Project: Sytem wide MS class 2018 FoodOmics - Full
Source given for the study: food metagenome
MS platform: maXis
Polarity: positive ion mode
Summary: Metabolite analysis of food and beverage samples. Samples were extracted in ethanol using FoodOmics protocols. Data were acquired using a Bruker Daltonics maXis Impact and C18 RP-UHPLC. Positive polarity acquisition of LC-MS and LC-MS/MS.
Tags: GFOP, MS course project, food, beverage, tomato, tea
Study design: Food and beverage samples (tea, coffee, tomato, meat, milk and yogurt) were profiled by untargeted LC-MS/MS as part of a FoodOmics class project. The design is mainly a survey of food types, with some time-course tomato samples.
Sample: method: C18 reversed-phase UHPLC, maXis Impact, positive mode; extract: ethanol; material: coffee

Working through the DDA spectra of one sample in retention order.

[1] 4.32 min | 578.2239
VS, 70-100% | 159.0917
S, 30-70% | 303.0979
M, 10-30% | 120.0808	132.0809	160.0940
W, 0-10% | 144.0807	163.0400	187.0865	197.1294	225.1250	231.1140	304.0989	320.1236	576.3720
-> Fragment formulas: 303.0979 C15H15N2O5+, 159.0917 C10H11N2+, 120.0808 C8H10N+. Ion C29H32N5O8+, likely [M+H]+ of C29H31N5O8; structure open. Likely class: Polypeptides. Estimated probability 0.92.
Candidates for C29H31N5O8 [M+H]+, with the chance of each: O=C(O)CC(NC(=O)C(Cc1c[nH]c2ccccc12)NC(=O)C(Cc1ccccc1)NC(=O)C1CCC(=O)N1)C(=O)O (in silico): 12%; other: 88%

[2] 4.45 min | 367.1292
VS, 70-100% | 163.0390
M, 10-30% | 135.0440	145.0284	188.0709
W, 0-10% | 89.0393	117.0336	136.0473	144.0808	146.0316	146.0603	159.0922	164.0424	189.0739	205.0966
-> Fragment formulas: 188.0709 C11H10NO2+, 145.0284 C9H5O2+, 135.0440 C8H7O2+, 117.0336 C8H5O+. Putatively N-Caffeoyltryptophan (C20H18N2O5, [M+H]+): O=C(C=Cc1ccc(O)c(O)c1)NC(Cc1c[nH]c2ccccc12)C(=O)O

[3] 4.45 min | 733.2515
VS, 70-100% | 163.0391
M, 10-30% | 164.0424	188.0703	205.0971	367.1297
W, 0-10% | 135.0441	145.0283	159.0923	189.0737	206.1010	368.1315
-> Peaks explained: 205.0971 C11H13N2O2+, 188.0703 C11H10NO2+. Ion formula C40H37N4O10+; adduct and structure open. Estimated probability 0.94.
Candidates for C20H18N2O5 [2M+H]+, with the chance of each: N-Caffeoyltryptophan, O=C(C=Cc1ccc(O)c(O)c1)NC(Cc1c[nH]c2ccccc12)C(=O)O: 30%; NC(Cc1c[nH]c2ccccc12)C(=O)OC(=O)C=Cc1ccc(O)c(O)c1: 4%; O=C(C=Cc1ccc(O)c(O)c1)NC(Cc1cc2ccccc2[nH]1)C(=O)O: 3%; other: 63%

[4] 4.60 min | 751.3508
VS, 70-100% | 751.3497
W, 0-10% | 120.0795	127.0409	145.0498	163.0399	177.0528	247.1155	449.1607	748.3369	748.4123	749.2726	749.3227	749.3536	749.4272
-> Not annotated.

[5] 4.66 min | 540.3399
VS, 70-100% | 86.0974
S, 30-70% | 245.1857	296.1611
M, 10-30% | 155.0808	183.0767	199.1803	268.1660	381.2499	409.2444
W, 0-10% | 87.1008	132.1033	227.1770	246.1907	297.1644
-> Fragment formulas: 296.1611 C14H22N3O4+, 245.1857 C12H25N2O3+, 86.0974 C5H12N+. Ion C26H46N5O7+, likely [M+H]+ of C26H45N5O7; structure open. Likely class: Polypeptides. Estimated probability 0.90.

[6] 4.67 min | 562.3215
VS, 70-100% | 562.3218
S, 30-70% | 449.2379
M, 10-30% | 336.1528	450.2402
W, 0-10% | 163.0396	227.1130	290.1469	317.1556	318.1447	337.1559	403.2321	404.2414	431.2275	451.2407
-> Assigned ions: 449.2379 C20H34N4NaO6+, 403.2321 C19H32N4NaO4+, 336.1528 C14H23N3NaO5+, 318.1447 C16H20N3O4+. Ion C26H45N5NaO7+, likely [M+Na]+ of C26H45N5O7; structure open. Estimated probability 0.92.

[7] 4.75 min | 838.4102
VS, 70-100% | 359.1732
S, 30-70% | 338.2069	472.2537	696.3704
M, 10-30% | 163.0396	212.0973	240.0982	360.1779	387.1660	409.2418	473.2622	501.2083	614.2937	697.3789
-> Not annotated.

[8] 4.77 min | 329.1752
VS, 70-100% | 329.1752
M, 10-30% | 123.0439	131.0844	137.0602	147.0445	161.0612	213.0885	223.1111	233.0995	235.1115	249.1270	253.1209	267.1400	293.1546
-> Assigned ions: 293.1546 C20H21O2+, 235.1115 C17H15O+, 137.0602 C8H9O2+, 123.0439 C7H7O2+. Ion formula C20H25O4+; adduct and structure open. Estimated probability 0.99.

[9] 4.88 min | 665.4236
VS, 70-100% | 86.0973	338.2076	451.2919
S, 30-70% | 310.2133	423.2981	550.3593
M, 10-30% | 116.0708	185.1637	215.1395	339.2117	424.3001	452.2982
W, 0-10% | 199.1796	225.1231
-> Fragment formulas: 550.3593 C28H48N5O6+, 451.2919 C23H39N4O5+, 338.2076 C17H28N3O4+, 310.2133 C16H28N3O3+, 116.0708 C5H10NO2+, 86.0973 C5H12N+. Ion C33H57N6O8+, likely [M+H]+ of C33H56N6O8; structure open. Estimated probability 0.97.

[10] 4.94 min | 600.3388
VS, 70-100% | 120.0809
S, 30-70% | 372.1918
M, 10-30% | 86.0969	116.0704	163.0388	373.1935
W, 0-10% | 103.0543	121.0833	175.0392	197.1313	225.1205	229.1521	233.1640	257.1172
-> Main product ions: 372.1918 C20H26N3O4+, 120.0809 C8H10N+, 116.0704 C5H10NO2+. Ion C31H46N5O7+, likely [M+H]+ of C31H45N5O7; structure open. Likely class: Polypeptides. Estimated probability 0.96.
Candidates for C31H45N5O7 [M+H]+, with the chance of each: CCC(C)C(NC(=O)C(Cc1ccccc1)NC(=O)C(CC(C)C)NC(=O)C1CCC(=O)N1)C(=O)N1CCCC1C(=O)O (in silico): 9%; CCC(C)C(NC(=O)C1CCC(=O)N1)C(=O)NC(Cc1ccccc1)C(=O)NC(C(=O)N1CCCC1C(=O)O)C(C)CC (in silico): 7%; other: 84%

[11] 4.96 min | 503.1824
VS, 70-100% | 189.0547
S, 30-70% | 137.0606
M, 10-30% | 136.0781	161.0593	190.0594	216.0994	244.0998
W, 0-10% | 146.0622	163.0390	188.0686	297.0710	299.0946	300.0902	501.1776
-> No annotation.

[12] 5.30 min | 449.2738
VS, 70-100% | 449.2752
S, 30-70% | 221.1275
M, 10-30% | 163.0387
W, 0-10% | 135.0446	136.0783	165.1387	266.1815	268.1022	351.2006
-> Unknown.
